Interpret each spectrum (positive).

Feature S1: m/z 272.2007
strong (>30%): 272.2007 [precursor]
medium (5-30%): 172.1120 [C12H14N+] 254.1902 [C18H24N+ (H2O lost)]
weak (<5%): 70.0654 [C4H8N+] 116.0706 120.0807 [C8H10N+] 158.0963 [C11H12N+] 160.1120 [C11H14N+] 175.1190 184.1118 [C13H14N+ (C5H12O lost)] 185.1199 [C13H15N+•] 186.1278 [C13H16N+ (C5H10O lost)] 188.1433 [C13H18N+ (C5H8O lost)] 198.1275 [C14H16N+ (C4H10O lost)] 200.1433 [C14H18N+ (C4H8O lost)] 210.1279 [C15H16N+ (C3H10O lost)] 211.1353 212.1433 [C15H18N+ (C3H8O lost)] 214.1588 [C15H20N+ (C3H6O lost)] 215.1667 [C15H21N+•] 225.1506 230.1543 [C15H20NO+ (C3H6 lost)]
Identity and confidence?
Ion C18H26NO+, likely [M+H]+ of C18H25NO; structure open. Estimated probability 0.92. Retention 317 s.

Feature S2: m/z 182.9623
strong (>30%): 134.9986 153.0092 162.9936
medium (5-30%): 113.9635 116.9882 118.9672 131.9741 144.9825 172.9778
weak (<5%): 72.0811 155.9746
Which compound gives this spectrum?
Unknown. Retention 290 s.

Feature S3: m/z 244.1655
strong (>30%): 84.0809 [C5H10N+] 112.0869 [C5H10N3+]
medium (5-30%): 70.0655 [C4H8N+] 95.0604 [C5H7N2+] 101.1073 [C5H13N2+] 129.1023 [C6H13N2O+] 147.1129 [C6H15N2O2+ (C5H7NO lost)] 244.1664 [precursor]
weak (<5%): 116.0704 209.1282 226.1547 227.1380
What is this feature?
Lysylproline, NCCCCC(N)C(=O)N1CCCC1C(=O)O or a close isomer (C11H21N3O3, [M+H]+). Estimated probability 0.94. Retention 307 s.
Ranked candidates for C11H21N3O3 [M+H]+: Lysylproline, NCCCCC(N)C(=O)N1CCCC1C(=O)O 94% | not listed 6%

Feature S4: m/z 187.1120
strong (>30%): 105.0335 [C7H5O+ (C6H10 lost)] 187.1116 [precursor]
medium (5-30%): 81.0700 [C6H9+] 84.9599 91.0543 [C7H7+ (C6H8O lost)] 109.0648 [C7H9O+ (C6H6 lost)] 141.0701 [C11H9+ (C2H6O lost)] 169.1011 [C13H13+ (H2O lost)] 177.0184
weak (<5%): 123.0549 132.0603 134.0123 155.0760 159.0083 159.1172
What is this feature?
Composition C13H15O+; not identified further. Estimated probability 0.99. Retention 300 s.

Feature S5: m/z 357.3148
strong (>30%): 81.0701 [C6H9+] 95.0856 [C7H11+] 107.0855 [C8H11+] 109.1012 [C8H13+] 121.1012 [C9H13+] 135.1167 [C10H15+] 149.1325 [C11H17+] 163.1481 [C12H19+] 357.3152 [precursor]
medium (5-30%): 69.0702 [C5H9+] 83.0857 [C6H11+] 93.0700 [C7H9+] 97.1012 [C7H13+] 119.0855 [C9H11+] 123.1168 [C9H15+] 129.1021 133.1011 [C10H13+] 147.1167 [C11H15+] 161.1326 [C12H17+] 177.1639 [C13H21+] 191.1794 [C14H23+] 339.3048 [C25H39+ (H2O lost)]
What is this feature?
Level 3: related to the [M+H-H2O]+ ion of 24(S)-hydroxycholesterol, CC(C)C(O)CCC(C)C1CCC2C3CC=C4CC(O)CCC4(C)C3CCC12C, with -C2H4 (-28.0313 Da). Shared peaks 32, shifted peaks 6. That gives C25H41O+. The formula is firmer than the structure. Retention 321 s.

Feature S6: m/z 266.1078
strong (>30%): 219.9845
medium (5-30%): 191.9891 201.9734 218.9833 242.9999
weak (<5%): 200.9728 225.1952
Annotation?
No confident match or formula. Retention 289 s.

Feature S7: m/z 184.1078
strong (>30%): 83.0605 [C4H7N2+] 95.0603 [C5H7N2+ (C3H7NO2 lost)] 124.0869 [C6H10N3+ (C2H4O2 lost)] 167.1178 184.1081 [precursor]
medium (5-30%): 102.0551 [C4H8NO2+ (C4H6N2 lost)]
weak (<5%): 86.0964 [C5H12N+ (C3H2N2O2 lost)] 112.0866 [C5H10N3+ (C3H4O2 lost)]
Best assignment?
Ion C8H14N3O2+, likely [M+H]+ of C8H13N3O2; structure open. Estimated probability 0.95. Retention 317 s.
Ranked candidates for C8H13N3O2 [M+H]+: 3-[2-(1H-imidazol-5-yl)ethylamino]propanoic acid, O=C(O)CCNCCc1cnc[nH]1 44% | not listed 56%

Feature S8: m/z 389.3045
strong (>30%): 81.0700 [C6H9+] 95.0855 [C7H11+] 107.0855 [C8H11+] 109.1012 [C8H13+] 121.1012 [C9H13+] 123.1167 [C9H15+] 137.1323 [C10H17+]
medium (5-30%): 67.0546 [C5H7+] 69.0702 [C5H9+] 79.0545 [C6H7+] 83.0857 [C6H11+] 93.0698 [C7H9+] 105.0698 [C8H9+] 112.1120 119.0855 [C9H11+] 133.1009 [C10H13+] 135.1168 [C10H15+] 149.1325 [C11H17+] 151.1482 [C11H19+] 163.1479 [C12H19+] 319.2262 [C20H31O3+ (C5H10 lost)] 333.2419 [C21H33O3+ (C4H8 lost)]
Best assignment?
Composition C25H41O3+; not identified further. Class: Prenol lipids. Estimated probability 1.00. Retention 321 s.

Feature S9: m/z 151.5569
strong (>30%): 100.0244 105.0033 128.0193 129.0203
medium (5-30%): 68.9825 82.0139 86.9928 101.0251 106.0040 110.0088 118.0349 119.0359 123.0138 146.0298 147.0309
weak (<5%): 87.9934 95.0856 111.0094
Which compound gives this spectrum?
Not annotated. Retention 302 s.

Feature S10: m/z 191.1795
strong (>30%): 95.0855 [C7H11+ (C7H12 lost)] 109.1012 [C8H13+ (C6H10 lost)] 121.1011 [C9H13+ (C5H10 lost)] 135.1169 [C10H15+ (C4H8 lost)] 191.1794 [precursor]
medium (5-30%): 55.0546 [C4H7+] 69.0702 [C5H9+] 81.0701 [C6H9+] 83.0859 [C6H11+] 84.9598 93.0699 [C7H9+ (C7H14 lost)] 97.1012 [C7H13+ (C7H10 lost)] 105.9630 107.0855 [C8H11+ (C6H12 lost)] 123.1169 [C9H15+ (C5H8 lost)] 128.0704 131.0852 149.1326 [C11H17+ (C3H6 lost)] 168.0509 180.9669
weak (<5%): 67.0544 [C5H7+] 140.0555
Best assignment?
Composition C14H23+; not identified further. Estimated probability 1.00. Retention 301 s.

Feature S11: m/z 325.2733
strong (>30%): 69.0702 [C5H9+] 81.0700 [C6H9+] 83.0857 [C6H11+] 95.0855 [C7H11+] 325.2732 [precursor]
medium (5-30%): 55.0547 [C4H7+] 57.0340 [C3H5O+] 57.0704 [C4H9+] 67.0546 [C5H7+] 71.0858 [C5H11+] 79.0544 [C6H7+] 93.0699 [C7H9+] 97.0648 [C6H9O+] 97.1012 [C7H13+] 107.0856 [C8H11+] 109.1012 [C8H13+] 111.1167 [C8H15+] 121.1012 [C9H13+] 123.0438 [C7H7O2+] 123.1168 [C9H15+] 135.1167 [C10H15+] 149.1324 [C11H17+]
What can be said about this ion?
Ion C20H37O3+, likely [M+H-H2O]+ of C20H38O4; structure open. Class: Glycerolipids. Estimated probability 0.91. Retention 320 s.

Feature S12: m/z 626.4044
strong (>30%): 280.0817 [C13H14NO6+]
medium (5-30%): 144.0655 [C6H10NO3+] 191.1794 [C14H23+] 218.0816 [C12H12NO3+] 236.0916 [C12H14NO4+] 420.2019 [C22H30NO7+] 608.3939 [C37H54NO6+ (H2O lost)] 626.4028 [precursor]
weak (<5%): 95.0855 149.1325 163.1483 268.0815 564.4056 [C36H54NO4+ (CH2O3 lost)]
Best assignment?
Ion formula probably C37H56NO7+. Estimated probability 0.65. Retention 322 s.

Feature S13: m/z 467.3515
strong (>30%): 191.1793 [C14H23+]
medium (5-30%): 81.0700 [C6H9+] 95.0855 [C7H11+] 107.0855 [C8H11+] 109.1012 [C8H13+] 121.1011 [C9H13+] 123.0440 [C7H7O2+] 135.1167 [C10H15+] 137.1325 [C10H17+] 139.0389 [C7H7O3+] 149.1324 [C11H17+] 163.0753 [C10H11O2+] 163.1481 [C12H19+] 467.3498 [precursor]
weak (<5%): 123.1167
Annotation?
Composition C31H47O3+; not identified further. Class: Prenol lipids. Estimated probability 1.00. Retention 319 s.

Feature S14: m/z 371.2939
strong (>30%): 81.0701 [C6H9+] 95.0855 [C7H11+] 109.1012 [C8H13+] 123.1168 [C9H15+] 137.1324 [C10H17+] 371.2936 [precursor]
medium (5-30%): 67.0546 [C5H7+] 69.0702 [C5H9+] 83.0856 [C6H11+] 93.0700 [C7H9+] 105.0698 [C8H9+] 107.0855 [C8H11+] 119.0855 [C9H11+] 121.1012 [C9H13+] 133.1012 [C10H13+] 135.1168 [C10H15+] 147.1167 [C11H15+] 149.1326 [C11H17+] 151.1479 [C11H19+] 163.1482 [C12H19+] 301.2159 [C20H29O2+ (C5H10 lost)] 315.2315 [C21H31O2+ (C4H8 lost)]
What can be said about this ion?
Composition C25H39O2+; not identified further. Class: Prenol lipids. Estimated probability 1.00. Retention 319 s.

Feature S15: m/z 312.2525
strong (>30%): 186.1487 [C10H20NO2+] 276.2321 [C18H30NO+ (2 H2O lost)] 294.2426 [C18H32NO2+ (H2O lost)]
medium (5-30%): 168.1382 [C10H18NO+] 312.2547 [precursor]
weak (<5%): 138.1276 [C9H16N+] 142.1225
Which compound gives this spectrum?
Ion C18H34NO3+, likely [M+H]+ of C18H33NO3; structure open. Estimated probability 0.87. Retention 318 s.

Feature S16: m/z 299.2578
strong (>30%): 57.0704 [C4H9+] 71.0858 [C5H11+] 95.0855 [C7H11+] 299.2577 [precursor]
medium (5-30%): 55.0547 [C4H7+] 57.0340 [C3H5O+] 67.0546 [C5H7+] 69.0702 [C5H9+] 81.0700 [C6H9+] 83.0856 [C6H11+] 85.1012 [C6H13+] 97.1011 [C7H13+] 107.0854 [C8H11+] 109.1011 [C8H13+] 111.1169 [C8H15+] 123.0441 123.1168 [C9H15+] 201.1638 [C15H21+ (C3H14O3 lost)]
weak (<5%): 121.1014 [C9H13+] 137.1325 [C10H17+] 229.1952 [C17H25+ (CH10O3 lost)] 243.2315 [C15H31O2+ (C3H4O lost)]
Identity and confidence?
Composition C18H35O3+; not identified further. Class: Glycerolipids. Estimated probability 1.00. Retention 319 s.

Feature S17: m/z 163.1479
strong (>30%): 107.0855 [C8H11+ (C4H8 lost)] 163.1481 [precursor]
medium (5-30%): 69.0702 [C5H9+ (C7H10 lost)] 81.0700 [C6H9+ (C6H10 lost)] 93.0699 [C7H9+ (C5H10 lost)] 95.0855 [C7H11+ (C5H8 lost)] 107.0491 121.1011 [C9H13+ (C3H6 lost)] 135.0803 135.1167 [C10H15+ (C2H4 lost)]
weak (<5%): 55.0547 79.0544 [C6H7+ (C6H12 lost)] 83.0856 [C6H11+ (C6H8 lost)] 91.0542 145.0646
What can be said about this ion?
Composition C12H19+; not identified further. Estimated probability 1.00. Retention 318 s.

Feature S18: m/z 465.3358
strong (>30%): 139.0389 [C7H7O3+] 187.0753 [C12H11O2+] 191.1793 [C14H23+] 465.3354 [precursor]
medium (5-30%): 69.0702 [C5H9+] 81.0700 [C6H9+] 95.0855 [C7H11+] 107.0856 [C8H11+] 109.1011 [C8H13+] 119.0854 [C9H11+] 121.1012 [C9H13+] 123.0441 [C7H7O2+] 123.1167 [C9H15+] 135.1167 [C10H15+] 137.1323 [C10H17+] 149.1325 [C11H17+] 163.0754 [C10H11O2+] 163.1481 [C12H19+] 259.1328 [C16H19O3+] 447.3243 [C31H43O2+ (H2O lost)]
weak (<5%): 161.0596 [C10H9O2+] 189.1636 [C14H21+]
What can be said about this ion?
Ion formula probably C31H45O3+. Estimated probability 0.70. Retention 320 s.

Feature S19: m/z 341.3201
strong (>30%): 81.0700 [C6H9+] 95.0855 [C7H11+] 107.0854 [C8H11+] 109.1012 [C8H13+] 149.1325 [C11H17+] 163.1481 [C12H19+] 341.3204 [precursor]
medium (5-30%): 69.0702 [C5H9+] 83.0857 [C6H11+] 93.0699 [C7H9+] 121.1012 [C9H13+] 123.0439 123.1167 [C9H15+] 135.1168 [C10H15+] 137.1325 [C10H17+] 161.1325 [C12H17+] 175.1481 [C13H19+] 177.1636 [C13H21+] 189.1638 [C14H21+] 191.1794 [C14H23+] 203.1794 [C15H23+] 217.1950 [C16H25+]
What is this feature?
Composition C25H41+; not identified further. Estimated probability 1.00. Retention 320 s.

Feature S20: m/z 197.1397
strong (>30%): 124.0869 [C6H10N3+ (C3H7NO lost)] 197.1391 [precursor]
medium (5-30%): 76.0759 [C3H10NO+] 81.0449 [C4H5N2+] 88.0757 [C4H10NO+] 110.0713 [C5H8N3+ (C4H9NO lost)] 122.0712 [C6H8N3+ (C3H9NO lost)] 180.1134 [C9H14N3O+ (NH3 lost)] 182.0836
weak (<5%): 58.0656 [C3H8N+] 84.0446 [C4H6NO+] 84.0810 [C5H10N+] 86.0966 [C5H12N+] 139.0865
What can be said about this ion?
Composition C9H17N4O+; not identified further. Estimated probability 1.00. Retention 312 s.

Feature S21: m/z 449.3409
strong (>30%): 123.0440 [C7H7O2+] 149.1325 [C11H17+] 163.1481 [C12H19+] 449.3412 [precursor]
medium (5-30%): 69.0702 [C5H9+] 81.0700 [C6H9+] 93.0699 [C7H9+] 95.0855 [C7H11+] 107.0855 [C8H11+] 109.1012 [C8H13+] 121.1011 [C9H13+] 123.1167 [C9H15+] 133.1010 [C10H13+] 135.1167 [C10H15+] 147.1167 [C11H15+] 149.0598 [C9H9O2+] 161.0596 [C10H9O2+] 163.0754 [C10H11O2+] 177.1637 [C13H21+] 189.0910 [C12H13O2+] 191.1794 [C14H23+] 203.1794 [C15H23+]
Annotation?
Ion formula probably C31H45O2+. Class: Prenol lipids. Estimated probability 0.89. Retention 319 s.

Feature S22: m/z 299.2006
strong (>30%): 299.2008 [precursor]
medium (5-30%): 67.0545 [C5H7+] 81.0700 [C6H9+] 91.0542 [C7H7+] 93.0700 [C7H9+] 95.0858 [C7H11+] 105.0697 [C8H9+] 117.0701 [C9H9+] 119.0856 [C9H11+] 129.0698 [C10H9+] 131.0853 [C10H11+] 143.0854 [C11H11+] 145.1010 [C11H13+] 157.1013 [C12H13+] 159.1171 [C12H15+] 169.1010 [C13H13+] 171.1168 [C13H15+] 183.1164 [C14H15+] 185.1325 [C14H17+] 197.1323 [C15H17+] 263.1790 [C20H23+ (2 H2O lost)] 281.1899 [C20H25O+ (H2O lost)]
What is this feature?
Composition C20H27O2+; not identified further. Estimated probability 1.00. Retention 297 s.

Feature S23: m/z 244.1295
strong (>30%): 112.0869 [C5H10N3+]
medium (5-30%): 84.0809 [C5H10N+] 95.0604 [C5H7N2+] 244.1296 [precursor]
weak (<5%): 101.1073 129.1023 [C6H13N2O+]
Best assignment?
Ion C10H18N3O4+, likely [M+H]+ of C10H17N3O4; structure open. Estimated probability 0.91. Retention 305 s.

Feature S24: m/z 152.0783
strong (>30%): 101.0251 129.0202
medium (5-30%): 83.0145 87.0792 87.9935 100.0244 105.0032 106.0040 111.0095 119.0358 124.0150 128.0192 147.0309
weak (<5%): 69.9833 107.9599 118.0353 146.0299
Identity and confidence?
No confident match or formula. Retention 304 s.

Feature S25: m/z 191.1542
strong (>30%): 95.0855 [C7H11+ (C5H8N2 lost)] 107.0854 [C8H11+ (C4H8N2 lost)] 109.1011 [C8H13+ (C4H6N2 lost)] 121.1011 [C9H13+ (C3H6N2 lost)] 135.1167 [C10H15+ (C2H4N2 lost)] 149.1324 [C11H17+ (CH2N2 lost)]
medium (5-30%): 55.0547 [C4H7+] 57.0703 [C4H9+] 69.0702 [C5H9+] 81.0700 [C6H9+] 83.0856 [C6H11+] 93.0699 [C7H9+ (C5H10N2 lost)] 97.1011 [C7H13+ (C5H6N2 lost)] 123.1167 [C9H15+ (C3H4N2 lost)] 191.1544 [precursor]
weak (<5%): 67.0545 79.0543 [C6H7+]
Which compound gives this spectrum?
Composition C12H19N2+; not identified further. Estimated probability 0.99. Retention 318 s.

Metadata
Source given for the study: environmental samples
MS platform: Q Exactive
Preparation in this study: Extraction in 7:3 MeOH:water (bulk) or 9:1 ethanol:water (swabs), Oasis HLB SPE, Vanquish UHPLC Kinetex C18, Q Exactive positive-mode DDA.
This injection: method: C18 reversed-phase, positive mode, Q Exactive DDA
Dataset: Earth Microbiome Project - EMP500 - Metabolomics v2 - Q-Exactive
